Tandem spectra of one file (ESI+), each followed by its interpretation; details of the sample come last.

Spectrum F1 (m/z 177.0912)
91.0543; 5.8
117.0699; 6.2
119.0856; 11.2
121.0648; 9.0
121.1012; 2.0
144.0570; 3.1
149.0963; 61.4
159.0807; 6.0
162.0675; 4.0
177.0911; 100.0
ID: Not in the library, but it fragments like 4-Phenyl-3-buten-2-one (CC(=O)C=Cc1ccccc1) offset by +30.0106 = +CH2O. Likely C11H12O2, observed as [M+H]+. The link is tentative. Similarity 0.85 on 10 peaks. tR 4.5 min.
Fragment ions: m/z 91.0543 C7H7+; m/z 117.0699 C9H9+; m/z 119.0856 C9H11+; m/z 121.0648 C8H9O+; m/z 149.0963 C10H13O+; m/z 159.0807 C11H11O+; m/z 177.0911 C11H13O2+ precursor

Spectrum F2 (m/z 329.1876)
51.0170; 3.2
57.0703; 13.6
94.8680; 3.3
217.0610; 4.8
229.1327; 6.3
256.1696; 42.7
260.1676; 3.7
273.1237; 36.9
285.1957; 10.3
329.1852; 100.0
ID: Not annotated. tR 6.0 min.

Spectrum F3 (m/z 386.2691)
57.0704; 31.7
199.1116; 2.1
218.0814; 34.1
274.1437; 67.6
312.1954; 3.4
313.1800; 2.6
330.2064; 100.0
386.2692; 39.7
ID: Likely formula C24H35NO3 ([M+H]+, ion C24H36NO3+). tR 6.3 min.
Fragment ions: m/z 57.0704 C4H9+; m/z 218.0814 C12H12NO3+; m/z 274.1437 C16H20NO3+; m/z 330.2064 C20H28NO3+; m/z 386.2692 C24H36NO3+ precursor

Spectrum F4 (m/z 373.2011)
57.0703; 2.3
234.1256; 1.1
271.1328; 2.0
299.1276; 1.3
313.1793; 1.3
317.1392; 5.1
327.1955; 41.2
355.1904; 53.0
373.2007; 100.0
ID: Ion formula C22H29O5+; adduct and structure open. tR 6.5 min.
Fragment ions: m/z 57.0703 C4H9+; m/z 317.1392 C18H21O5+; m/z 327.1955 C21H27O3+; m/z 355.1904 C22H27O4+; m/z 373.2007 C22H29O5+ precursor

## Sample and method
Source given for the study: environmental samples
Mass spectrometer: Q Exactive
Method: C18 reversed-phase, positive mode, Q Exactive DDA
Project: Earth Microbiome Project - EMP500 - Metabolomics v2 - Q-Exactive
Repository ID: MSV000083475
